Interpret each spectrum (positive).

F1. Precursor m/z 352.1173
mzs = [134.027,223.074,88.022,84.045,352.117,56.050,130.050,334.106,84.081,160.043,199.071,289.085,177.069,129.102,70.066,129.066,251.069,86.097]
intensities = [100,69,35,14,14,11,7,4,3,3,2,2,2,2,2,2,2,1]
ion = ["C4H8NO2S+","C7H15N2O4S+","C3H6NS+","C4H6NO+","precursor","C3H6N+","C5H8NO3+","C12H20N3O6S+ loss of H2O","","","","","","","","","",""]
Which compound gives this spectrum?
Likely formula C12H21N3O7S ([M+H]+, ion C12H22N3O7S+). (p = 0.98). CE 30.
Ranked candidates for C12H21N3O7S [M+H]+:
NC(CCC(=O)NC(CCSCC(N)C(=O)O)C(=O)O)C(=O)O (in silico), p=0.14
NC(CCSCC(NC(=O)CCC(N)C(=O)O)C(=O)O)C(=O)O (in silico), p=0.05
none of these, p=0.81

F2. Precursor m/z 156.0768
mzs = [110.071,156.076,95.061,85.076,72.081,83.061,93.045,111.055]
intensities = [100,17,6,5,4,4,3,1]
ion = ["C5H8N3+ loss of CH2O2","precursor","C5H7N2+ loss of CH3NO2","C4H9N2+ loss of C2HNO2","C4H10N+ loss of C2N2O2","","",""]
Which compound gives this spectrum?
The ion is C6H10N3O2+. (p = 1.00). CE 30.

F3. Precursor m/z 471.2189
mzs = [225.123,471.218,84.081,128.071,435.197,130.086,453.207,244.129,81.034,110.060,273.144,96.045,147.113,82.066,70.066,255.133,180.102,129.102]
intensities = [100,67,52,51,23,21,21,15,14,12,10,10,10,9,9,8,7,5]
ion = ["C11H17N2O3+","precursor","C5H10N+","C6H10NO2+","C18H31N2O10+ loss of 2 H2O","C6H12NO2+","C18H33N2O11+ loss of H2O","","C5H5O+","C6H8NO+","C12H21N2O5+","C5H6NO+","C6H15N2O2+","C5H8N+","","C12H19N2O4+","C10H14NO2+",""]
Annotation?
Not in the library, but it fragments like fructosyl-lysine (NC(CCCCNCC(=O)C(O)C(O)C(O)CO)C(=O)O) offset by +162.0528 = +C6H10O5. That gives C18H34N2O12 ([M+H]+). The link is tentative. CE 30.

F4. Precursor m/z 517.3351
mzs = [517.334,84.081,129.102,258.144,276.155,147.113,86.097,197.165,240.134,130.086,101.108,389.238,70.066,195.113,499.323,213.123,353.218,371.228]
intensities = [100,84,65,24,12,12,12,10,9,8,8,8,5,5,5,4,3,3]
ion = ["precursor","C5H10N+","C6H13N2O+","C11H20N3O4+","C11H22N3O5+","C6H15N2O2+","C5H12N+","C11H21N2O+","C11H18N3O3+","C6H12NO2+","C5H13N2+","","C4H8N+","C10H15N2O2+","C23H43N6O6+ loss of H2O","C10H17N2O3+","",""]
Identity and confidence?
Likely formula C23H44N6O7 ([M+H]+, ion C23H45N6O7+). Likely class: Polypeptides. (p = 0.99). CE 30.

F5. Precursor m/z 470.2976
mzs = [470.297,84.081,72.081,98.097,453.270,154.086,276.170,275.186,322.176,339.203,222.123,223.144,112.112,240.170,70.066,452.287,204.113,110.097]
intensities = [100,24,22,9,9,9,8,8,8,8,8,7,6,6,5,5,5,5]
ion = ["precursor","C5H10N+","C4H10N+","C6H12N+","","C8H12NO2+","C15H22N3O2+","","C16H24N3O4+","C16H27N4O4+","C11H16N3O2+","C12H19N2O2+","C7H14N+","C12H22N3O2+","C4H8N+","C22H38N5O5+ loss of H2O","C11H14N3O+","C7H12N+"]
Best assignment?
The ion is C22H40N5O6+. (p = 0.98). CE 30.

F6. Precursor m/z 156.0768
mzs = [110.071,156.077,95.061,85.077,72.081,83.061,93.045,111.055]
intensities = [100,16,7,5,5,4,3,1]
ion = ["C5H8N3+ loss of CH2O2","precursor","C5H7N2+ loss of CH3NO2","C4H9N2+ loss of C2HNO2","C4H10N+ loss of C2N2O2","","",""]
What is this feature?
The ion is C6H10N3O2+. Likely class: Carboxylic acids and derivatives. (p = 1.00). CE 30.

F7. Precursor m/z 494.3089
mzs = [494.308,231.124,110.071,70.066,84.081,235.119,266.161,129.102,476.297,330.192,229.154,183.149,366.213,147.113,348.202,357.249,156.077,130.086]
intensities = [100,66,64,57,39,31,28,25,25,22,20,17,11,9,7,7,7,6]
ion = ["precursor","","C5H8N3+","C4H8N+","C5H10N+","C11H15N4O2+","C12H20N5O2+","C6H13N2O+","C23H38N7O4+ loss of H2O","","C11H21N2O3+","C10H19N2O+","C17H28N5O4+","C6H15N2O2+","","","C6H10N3O2+","C6H12NO2+"]
What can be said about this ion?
Likely formula C23H39N7O5 ([M+H]+, ion C23H40N7O5+). Likely class: Polypeptides. (p = 0.98). CE 30.

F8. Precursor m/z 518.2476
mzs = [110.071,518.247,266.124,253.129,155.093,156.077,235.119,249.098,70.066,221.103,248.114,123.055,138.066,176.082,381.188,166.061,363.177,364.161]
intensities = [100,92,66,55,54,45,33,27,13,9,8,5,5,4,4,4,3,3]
ion = ["C5H8N3+","precursor","C11H16N5O3+","C11H17N4O3+","C6H11N4O+","C6H10N3O2+","","C11H13N4O3+","C4H8N+","C10H13N4O2+","","C6H7N2O+","C6H8N3O+","C9H10N3O+","C16H25N6O5+","","",""]
Annotation?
Likely formula C22H31N9O6 ([M+H]+, ion C22H32N9O6+). Likely class: Carboxylic acids and derivatives. (p = 1.00). CE 30.
Ranked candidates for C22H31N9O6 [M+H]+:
NC(=O)CCC(NC(=O)C(N)Cc1cnc[nH]1)C(=O)N1CCCC1C(=O)NC(Cc1cnc[nH]1)C(=O)O (in silico), p=0.21
none of these, p=0.79

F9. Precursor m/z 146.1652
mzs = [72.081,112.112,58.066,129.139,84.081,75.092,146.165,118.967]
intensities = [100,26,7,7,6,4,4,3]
ion = ["C4H10N+ loss of C3H10N2","","C3H8N+ loss of C4H12N2","C7H17N2+ loss of NH3","","C3H11N2+ loss of C4H9N","precursor",""]
Annotation?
Best structure, with high confidence: spermidine, NCCCCNCCCN (C7H19N3, [M+H]+). Likely class: Organonitrogen compounds. (p = 0.91). CE 30.
Ranked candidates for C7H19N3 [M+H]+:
spermidine, NCCCCNCCCN, p=0.91
none of these, p=0.09

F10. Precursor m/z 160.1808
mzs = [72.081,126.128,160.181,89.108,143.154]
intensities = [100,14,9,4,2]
ion = ["C4H10N+ loss of C4H12N2","","precursor","",""]
What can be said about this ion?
The ion is C8H22N3+. Likely class: Organonitrogen compounds. (p = 1.00). CE 30.

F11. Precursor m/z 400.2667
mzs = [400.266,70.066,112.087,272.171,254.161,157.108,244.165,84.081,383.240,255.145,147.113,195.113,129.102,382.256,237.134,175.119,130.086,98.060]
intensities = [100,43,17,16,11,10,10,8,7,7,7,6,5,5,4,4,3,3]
ion = ["precursor","C4H8N+","C5H10N3+","C11H22N5O3+","C11H20N5O2+","C6H13N4O+","C11H22N3O3+","C5H10N+","C17H31N6O4+ loss of NH3","C11H19N4O3+","C6H15N2O2+","C10H15N2O2+","C6H13N2O+","C17H32N7O3+ loss of H2O","C11H17N4O2+","C6H15N4O2+","C6H12NO2+","C5H8NO+"]
Annotation?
Likely formula C17H33N7O4 ([M+H]+, ion C17H34N7O4+). Likely class: Polypeptides. (p = 1.00). CE 30.
Ranked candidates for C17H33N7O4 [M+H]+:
arginylprolyllysine, NCCCCC(NC(=O)C1CCCN1C(=O)C(N)CCCN=C(N)N)C(=O)O, p=0.46
none of these, p=0.54

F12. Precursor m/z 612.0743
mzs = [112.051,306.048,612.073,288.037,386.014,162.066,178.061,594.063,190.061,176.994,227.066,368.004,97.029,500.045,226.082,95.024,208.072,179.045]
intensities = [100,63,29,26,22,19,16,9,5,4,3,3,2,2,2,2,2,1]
ion = ["C4H6N3O+","","precursor","","","C8H8N3O+","C8H8N3O2+","C18H22N5O14P2+ loss of H2O","","C5H6O5P+","","","","","","","",""]
Which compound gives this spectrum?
Likely formula C18H23N5O15P2 ([M+H]+, ion C18H24N5O15P2+). (p = 0.97). CE 30.
Ranked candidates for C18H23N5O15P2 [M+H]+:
Nc1ccn(C2OC3COP(=O)(O)OC4C(COP(=O)(O)OC3C2O)OC(n2ccc(=O)[nH]c2=O)C4O)c(=O)n1, p=0.11
Nc1ccn(C2OC(COP(=O)(O)OC3C(CO)OC(n4ccc(=O)[nH]c4=O)C3O)C3OP(=O)(O)OC32)c(=O)n1 (in silico), p=0.06
none of these, p=0.83

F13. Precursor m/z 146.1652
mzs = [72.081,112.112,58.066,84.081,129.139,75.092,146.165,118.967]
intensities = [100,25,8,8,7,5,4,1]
ion = ["C4H10N+ loss of C3H10N2","","C3H8N+ loss of C4H12N2","","C7H17N2+ loss of NH3","C3H11N2+ loss of C4H9N","precursor",""]
Best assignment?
Best structure, with high confidence: spermidine, NCCCCNCCCN (C7H19N3, [M+H]+). Likely class: Organonitrogen compounds. (p = 0.91). CE 30.
Ranked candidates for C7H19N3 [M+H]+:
spermidine, NCCCCNCCCN, p=0.91
none of these, p=0.09

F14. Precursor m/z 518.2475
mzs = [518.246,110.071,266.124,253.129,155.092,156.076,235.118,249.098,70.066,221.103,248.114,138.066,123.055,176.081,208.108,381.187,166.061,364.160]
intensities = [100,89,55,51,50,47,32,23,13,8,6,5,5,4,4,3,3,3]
ion = ["precursor","C5H8N3+","C11H16N5O3+","C11H17N4O3+","C6H11N4O+","C6H10N3O2+","","C11H13N4O3+","C4H8N+","","","C6H8N3O+","C6H7N2O+","C9H10N3O+","C10H14N3O2+","","",""]
What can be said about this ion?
Likely formula C22H31N9O6 ([M+H]+, ion C22H32N9O6+). Likely class: Carboxylic acids and derivatives. (p = 1.00). CE 30.
Ranked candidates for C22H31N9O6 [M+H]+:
NC(=O)CCC(NC(=O)C(N)Cc1cnc[nH]1)C(=O)N1CCCC1C(=O)NC(Cc1cnc[nH]1)C(=O)O (in silico), p=0.21
none of these, p=0.79
